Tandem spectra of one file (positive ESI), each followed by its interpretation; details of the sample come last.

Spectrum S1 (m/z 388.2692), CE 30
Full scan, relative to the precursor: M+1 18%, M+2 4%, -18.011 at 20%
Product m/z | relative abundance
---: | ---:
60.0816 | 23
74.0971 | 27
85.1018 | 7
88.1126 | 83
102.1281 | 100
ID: Best ion formula, uncertain: C20H38NO6+. tR 1.6 min.
Peak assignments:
85.1018: C6H13+

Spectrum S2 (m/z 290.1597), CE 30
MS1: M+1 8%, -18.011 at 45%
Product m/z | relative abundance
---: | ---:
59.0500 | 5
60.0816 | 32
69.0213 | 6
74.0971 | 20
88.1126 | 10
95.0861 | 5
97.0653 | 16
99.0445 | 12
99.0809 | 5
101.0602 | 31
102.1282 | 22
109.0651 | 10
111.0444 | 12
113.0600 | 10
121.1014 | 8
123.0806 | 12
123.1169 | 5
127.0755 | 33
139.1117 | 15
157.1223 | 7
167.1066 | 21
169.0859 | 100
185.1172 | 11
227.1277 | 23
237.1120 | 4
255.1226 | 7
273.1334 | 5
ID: Ion formula C13H24NO6+; adduct and structure open. tR 1.7 min.
Peak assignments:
59.0500: C3H7O+
95.0861: C7H11+
97.0653: C6H9O+
99.0445: C5H7O2+
99.0809: C6H11O+
101.0602: C5H9O2+
109.0651: C7H9O+
111.0444: C6H7O2+
113.0600: C6H9O2+
121.1014: C9H13+
123.0806: C8H11O+
123.1169: C9H15+
127.0755: C7H11O2+
139.1117: C9H15O+
157.1223: C9H17O2+
167.1066: C10H15O2+
169.0859: C9H13O3+
185.1172: C10H17O3+
227.1277: C12H19O4+ loss of CH5NO2
237.1120: C13H17O4+ loss of 2 H2O + NH3
255.1226: C13H19O5+ loss of H2O + NH3
273.1334: C13H21O6+ loss of NH3

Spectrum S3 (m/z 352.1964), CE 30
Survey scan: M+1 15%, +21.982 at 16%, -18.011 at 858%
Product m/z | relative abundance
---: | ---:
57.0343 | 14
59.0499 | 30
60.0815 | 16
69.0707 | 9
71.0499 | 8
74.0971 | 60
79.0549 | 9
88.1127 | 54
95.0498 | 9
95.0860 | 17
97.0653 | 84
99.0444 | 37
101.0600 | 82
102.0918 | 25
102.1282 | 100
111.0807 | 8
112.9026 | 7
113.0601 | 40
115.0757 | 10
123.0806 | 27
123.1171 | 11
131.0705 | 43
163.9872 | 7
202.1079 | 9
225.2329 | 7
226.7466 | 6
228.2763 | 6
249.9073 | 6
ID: Best ion formula, uncertain: C15H30NO8+. tR 1.7 min.
Peak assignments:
57.0343: C3H5O+
59.0499: C3H7O+
69.0707: C5H9+
71.0499: C4H7O+
79.0549: C6H7+
95.0498: C6H7O+
95.0860: C7H11+
97.0653: C6H9O+
99.0444: C5H7O2+
101.0600: C5H9O2+
111.0807: C7H11O+
113.0601: C6H9O2+
115.0757: C6H11O2+
123.0806: C8H11O+
123.1171: C9H15+
131.0705: C6H11O3+
202.1079: C9H16NO4+

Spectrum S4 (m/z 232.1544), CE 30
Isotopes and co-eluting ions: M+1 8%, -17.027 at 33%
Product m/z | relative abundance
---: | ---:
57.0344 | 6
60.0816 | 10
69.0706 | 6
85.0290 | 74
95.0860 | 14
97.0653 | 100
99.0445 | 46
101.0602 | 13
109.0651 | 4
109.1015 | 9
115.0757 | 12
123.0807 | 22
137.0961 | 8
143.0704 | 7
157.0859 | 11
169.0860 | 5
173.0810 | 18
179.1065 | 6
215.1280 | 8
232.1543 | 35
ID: [M+H]+ of CAR 4:0, C11H21NO4 (rule-based lipid annotation). tR 1.8 min.
Peak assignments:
57.0344: C3H5O+
60.0816: C3H10N+
69.0706: C5H9+
85.0290: C4H5O2+
95.0860: C7H11+
97.0653: C6H9O+
99.0445: C5H7O2+
101.0602: C5H9O2+
109.0651: C7H9O+
109.1015: C8H13+
115.0757: C6H11O2+
123.0807: C8H11O+
137.0961: C9H13O+ loss of C2H9NO3
143.0704: C7H11O3+ loss of C4H11NO
157.0859: C8H13O3+ loss of C3H9NO
169.0860: C9H13O3+ loss of C2H9NO
173.0810: C8H13O4+ loss of C3H9N
179.1065: C11H15O2+ loss of 2 H2O + NH3
215.1280: C11H19O4+ loss of NH3
232.1543: C11H22NO4+ precursor

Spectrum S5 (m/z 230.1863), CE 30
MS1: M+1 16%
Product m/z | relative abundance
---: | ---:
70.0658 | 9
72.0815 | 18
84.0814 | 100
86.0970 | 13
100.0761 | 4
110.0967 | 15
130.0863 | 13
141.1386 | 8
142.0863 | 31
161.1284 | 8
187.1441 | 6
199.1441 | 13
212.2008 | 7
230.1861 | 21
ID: Ion formula C11H24N3O2+; adduct and structure open. tR 1.8 min.
Peak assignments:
70.0658: C4H8N+
72.0815: C4H10N+
84.0814: C5H10N+
86.0970: C5H12N+
100.0761: C5H10NO+
110.0967: C7H12N+
130.0863: C6H12NO2+
141.1386: C8H17N2+ loss of C3H7NO2
142.0863: C7H12NO2+ loss of C4H12N2
161.1284: C7H17N2O2+ loss of C4H7N
187.1441: C9H19N2O2+ loss of C2H5N
199.1441: C10H19N2O2+ loss of CH5N
230.1861: C11H24N3O2+ precursor

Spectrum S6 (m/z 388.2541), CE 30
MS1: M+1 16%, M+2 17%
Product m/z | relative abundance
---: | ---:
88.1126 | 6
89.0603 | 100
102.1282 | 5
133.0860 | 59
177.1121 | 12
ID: C16H34O9, seen as [M+NH4]+; assigned to Octaethylene glycol, OCCOCCOCCOCCOCCOCCOCCOCCO. Class: Organooxygen compounds. tR 1.8 min.
Peak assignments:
89.0603: C4H9O2+
133.0860: C6H13O3+
177.1121: C8H17O4+
Chance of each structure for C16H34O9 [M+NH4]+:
Octaethylene glycol, OCCOCCOCCOCCOCCOCCOCCOCCO: 0.91
something else: 0.09

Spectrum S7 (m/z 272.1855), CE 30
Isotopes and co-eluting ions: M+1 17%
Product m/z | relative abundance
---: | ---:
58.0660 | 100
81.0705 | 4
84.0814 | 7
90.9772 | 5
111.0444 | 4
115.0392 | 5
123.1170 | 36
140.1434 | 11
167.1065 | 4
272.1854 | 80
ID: C14H26NO4+; most likely C14H25NO4 as [M+H]+. No structure assigned. Class: Fatty Acyls. tR 1.9 min.
Peak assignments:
58.0660: C3H8N+
81.0705: C6H9+
84.0814: C5H10N+
111.0444: C6H7O2+
115.0392: C5H7O3+
123.1170: C9H15+
140.1434: C9H18N+
167.1065: C10H15O2+
272.1854: C14H26NO4+ precursor
Chance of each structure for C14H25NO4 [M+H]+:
COC(=O)CCC(=O)OC1CC(C)(C)NC(C)(C)C1: 0.25
CC1(C)CC(OC(=O)CCCC(=O)O)CC(C)(C)N1: 0.23
CC(CC(=O)OC1CC(C)(C)NC(C)(C)C1)C(=O)O: 0.04
something else: 0.48

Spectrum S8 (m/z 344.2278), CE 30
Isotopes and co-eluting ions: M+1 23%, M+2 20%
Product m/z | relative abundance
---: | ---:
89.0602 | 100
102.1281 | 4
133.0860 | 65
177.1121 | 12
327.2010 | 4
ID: C14H30O8, seen as [M+NH4]+; assigned to heptaethylene glycol, OCCOCCOCCOCCOCCOCCOCCO. Class: Organooxygen compounds. tR 1.9 min.
Peak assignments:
89.0602: C4H9O2+
133.0860: C6H13O3+
177.1121: C8H17O4+
327.2010: C14H31O8+ loss of NH3
Chance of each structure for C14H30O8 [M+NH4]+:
heptaethylene glycol, OCCOCCOCCOCCOCCOCCOCCO: 0.95
something else: 0.05

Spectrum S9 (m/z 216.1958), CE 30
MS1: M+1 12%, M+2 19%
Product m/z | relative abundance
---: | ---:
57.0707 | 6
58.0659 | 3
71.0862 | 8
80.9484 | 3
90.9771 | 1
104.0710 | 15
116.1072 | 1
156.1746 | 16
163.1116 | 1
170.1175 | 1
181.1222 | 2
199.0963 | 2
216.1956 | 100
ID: C12H26NO2+; most likely C12H25NO2 as [M+H]+. No structure assigned. tR 1.9 min.
Peak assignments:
57.0707: C4H9+
58.0659: C3H8N+
71.0862: C5H11+
104.0710: C4H10NO2+
116.1072: C6H14NO+
156.1746: C10H22N+ loss of C2H4O2
216.1956: C12H26NO2+ precursor
Chance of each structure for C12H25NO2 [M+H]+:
CCCCCC(CC)NC(CC)C(=O)O (in silico): 0.07
2-(octan-2-ylamino)butanoic acid, CCCCCCC(C)NC(CC)C(=O)O: 0.06
CCCCCC(CC)NC(C)(C)C(=O)O (in silico): 0.04
methyl (2S)-2-(octan-2-ylamino)propanoate, CCCCCCC(C)NC(C)C(=O)OC: 0.03
something else: 0.80

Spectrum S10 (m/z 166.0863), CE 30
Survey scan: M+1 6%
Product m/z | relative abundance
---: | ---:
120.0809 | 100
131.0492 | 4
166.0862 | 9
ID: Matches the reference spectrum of Phenylalanine. Formula C9H11NO2, ion [M+H]+, structure NC(Cc1ccccc1)C(=O)O. (Carboxylic acids and derivatives). tR 1.9 min.
Peak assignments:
120.0809: C8H10N+ loss of CH2O2
131.0492: C9H7O+ loss of H2O + NH3
166.0862: C9H12NO2+ precursor

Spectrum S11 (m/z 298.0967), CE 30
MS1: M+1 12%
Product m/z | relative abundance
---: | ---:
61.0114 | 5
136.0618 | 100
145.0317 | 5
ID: [M+H]+ of 5'-methylthioadenosine (C11H15N5O3S); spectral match. Nc1ncnc2c1ncn2C1OC(CSC)C(O)C1O. Compound class: 5-deoxyribonucleosides. tR 1.9 min.
Peak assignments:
61.0114: C2H5S+
136.0618: C5H6N5+ protonated adenine
145.0317: C6H9O2S+

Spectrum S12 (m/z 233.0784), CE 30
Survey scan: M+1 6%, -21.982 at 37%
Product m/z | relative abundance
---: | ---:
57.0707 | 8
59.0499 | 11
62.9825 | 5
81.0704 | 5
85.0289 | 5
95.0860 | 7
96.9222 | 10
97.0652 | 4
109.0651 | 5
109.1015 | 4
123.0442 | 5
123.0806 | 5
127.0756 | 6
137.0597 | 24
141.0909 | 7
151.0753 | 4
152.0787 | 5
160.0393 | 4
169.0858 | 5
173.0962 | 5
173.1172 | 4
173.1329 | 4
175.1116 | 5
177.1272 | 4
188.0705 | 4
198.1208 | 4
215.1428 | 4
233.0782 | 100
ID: C11H14NaO4+; most likely C11H14O4 as [M+Na]+. No structure assigned. tR 2.0 min.
Peak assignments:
57.0707: C4H9+
59.0499: C3H7O+
81.0704: C6H9+
85.0289: C4H5O2+
95.0860: C7H11+
97.0652: C6H9O+
109.0651: C7H9O+
109.1015: C8H13+
123.0442: C7H7O2+
123.0806: C8H11O+
127.0756: C7H11O2+
137.0597: C8H9O2+ loss of C3H5NaO2
141.0909: C8H13O2+ loss of C3HNaO2
151.0753: C9H11O2+ loss of C2H3NaO2
169.0858: C9H13O3+ loss of C2HNaO
233.0782: C11H14NaO4+ precursor

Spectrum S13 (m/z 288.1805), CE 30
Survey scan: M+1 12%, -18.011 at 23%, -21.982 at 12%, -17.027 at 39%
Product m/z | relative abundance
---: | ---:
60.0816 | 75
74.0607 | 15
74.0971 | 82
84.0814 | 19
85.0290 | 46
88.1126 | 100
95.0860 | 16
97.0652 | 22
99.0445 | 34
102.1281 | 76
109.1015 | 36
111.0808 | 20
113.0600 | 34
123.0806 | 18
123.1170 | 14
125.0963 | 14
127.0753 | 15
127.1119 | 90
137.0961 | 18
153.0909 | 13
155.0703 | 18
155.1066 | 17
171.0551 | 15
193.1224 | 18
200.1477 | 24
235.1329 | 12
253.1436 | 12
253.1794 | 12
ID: CAR 7:1;O, C14H25NO5, [M+H]+; acylcarnitine by its class-specific fragments. The places of the oxygens and of any double bond are not determined. tR 2.0 min.
Peak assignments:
60.0816: C3H10N+
74.0607: C3H8NO+
74.0971: C4H12N+
84.0814: C5H10N+
85.0290: C4H5O2+
88.1126: C5H14N+
95.0860: C7H11+
97.0652: C6H9O+
99.0445: C5H7O2+
102.1281: C6H16N+
109.1015: C8H13+
111.0808: C7H11O+
113.0600: C6H9O2+
123.0806: C8H11O+
123.1170: C9H15+
125.0963: C8H13O+
127.0753: C7H11O2+
127.1119: C8H15O+
137.0961: C9H13O+
153.0909: C9H13O2+
155.0703: C8H11O3+
155.1066: C9H15O2+
193.1224: C12H17O2+ loss of C2H9NO3
235.1329: C14H19O3+ loss of 2 H2O + NH3
253.1436: C14H21O4+ loss of H2O + NH3

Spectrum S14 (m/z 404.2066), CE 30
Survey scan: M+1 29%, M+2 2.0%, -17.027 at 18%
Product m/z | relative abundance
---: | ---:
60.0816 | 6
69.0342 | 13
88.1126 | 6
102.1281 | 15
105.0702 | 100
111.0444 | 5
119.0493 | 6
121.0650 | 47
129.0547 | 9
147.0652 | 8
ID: Ion formula C22H30NO6+; adduct and structure open. tR 2.0 min.
Peak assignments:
69.0342: C4H5O+
105.0702: C8H9+
111.0444: C6H7O2+
119.0493: C8H7O+
121.0650: C8H9O+
129.0547: C6H9O3+
147.0652: C6H11O4+

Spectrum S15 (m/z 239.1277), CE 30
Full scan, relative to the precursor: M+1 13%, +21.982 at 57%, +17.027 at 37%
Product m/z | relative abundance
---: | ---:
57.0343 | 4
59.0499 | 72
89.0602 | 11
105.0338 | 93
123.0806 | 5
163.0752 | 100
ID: C13H19O4+; most likely C13H18O4 as [M+H]+. No structure assigned. Class: Benzene and substituted derivatives. tR 2.0 min.
Peak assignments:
57.0343: C3H5O+
59.0499: C3H7O+
89.0602: C4H9O2+
105.0338: C7H5O+
123.0806: C8H11O+
163.0752: C10H11O2+ loss of C3H8O2
Chance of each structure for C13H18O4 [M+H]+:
1-(2-hydroxypropoxy)propan-2-yl benzoate, CC(O)COCC(C)OC(=O)c1ccccc1: 0.10
something else: 0.90

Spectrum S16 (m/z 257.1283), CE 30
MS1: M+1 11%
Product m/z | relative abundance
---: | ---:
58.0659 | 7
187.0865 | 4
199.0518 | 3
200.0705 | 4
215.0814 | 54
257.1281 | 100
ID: Ion formula C15H17N2O2+; adduct and structure open. tR 2.0 min.
Peak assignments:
58.0659: C3H8N+
187.0865: C11H11N2O+ loss of C4H6O
200.0705: C12H10NO2+ loss of C3H7N
215.0814: C12H11N2O2+ loss of C3H6
257.1281: C15H17N2O2+ precursor

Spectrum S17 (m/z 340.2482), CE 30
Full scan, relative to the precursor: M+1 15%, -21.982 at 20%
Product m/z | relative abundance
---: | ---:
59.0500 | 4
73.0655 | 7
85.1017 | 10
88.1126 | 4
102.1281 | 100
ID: Ion formula C19H34NO4+; adduct and structure open. tR 2.1 min.
Peak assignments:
59.0500: C3H7O+
73.0655: C4H9O+
85.1017: C6H13+

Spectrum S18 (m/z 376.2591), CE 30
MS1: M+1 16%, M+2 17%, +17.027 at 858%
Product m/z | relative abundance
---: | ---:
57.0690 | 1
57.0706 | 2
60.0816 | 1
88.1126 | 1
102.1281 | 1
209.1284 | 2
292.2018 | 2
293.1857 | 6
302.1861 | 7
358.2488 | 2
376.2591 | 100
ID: Ion formula C21H34N3O3+; adduct and structure open. tR 2.1 min.
Peak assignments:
57.0690: C4H9+
57.0706: C4H9+
60.0816: C3H10N+
88.1126: C5H14N+
102.1281: C6H16N+
209.1284: C11H17N2O2+
292.2018: C16H26N3O2+ loss of C5H8O
293.1857: C16H25N2O3+ loss of C5H9N
302.1861: C17H24N3O2+ loss of C4H10O
358.2488: C21H32N3O2+ loss of H2O
376.2591: C21H34N3O3+ precursor

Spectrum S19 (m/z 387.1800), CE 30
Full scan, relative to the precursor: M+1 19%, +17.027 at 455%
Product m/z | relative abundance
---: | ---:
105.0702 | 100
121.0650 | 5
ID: Ion formula C22H27O6+; adduct and structure open. tR 2.1 min.
Peak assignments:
105.0702: C8H9+
121.0650: C8H9O+

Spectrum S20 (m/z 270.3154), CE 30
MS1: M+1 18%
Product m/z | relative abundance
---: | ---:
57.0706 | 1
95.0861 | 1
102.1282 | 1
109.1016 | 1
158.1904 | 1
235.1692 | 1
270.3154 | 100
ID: Ion formula C18H40N+; adduct and structure open. Class: Organonitrogen compounds. tR 2.2 min.
Peak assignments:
57.0706: C4H9+
102.1282: C6H16N+
158.1904: C10H24N+
270.3154: C18H40N+ precursor

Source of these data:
Species: Homo sapiens
Acquired on: Thermo Q Exactive Orbitrap
Preparation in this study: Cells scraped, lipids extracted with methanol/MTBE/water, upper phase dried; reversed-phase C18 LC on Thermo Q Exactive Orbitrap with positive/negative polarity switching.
Sample: extract: methanol/MTBE/water lipid extraction (upper MTBE phase); material: pancreatic cancer cells; strain: MiaPaCa-2; chromatography: Reversed phase; Cadenza CD-C18 HPLC column (3.0 μm) 2.0 mm i.d. x 150 mm length (Imtakt, CD025)
Title: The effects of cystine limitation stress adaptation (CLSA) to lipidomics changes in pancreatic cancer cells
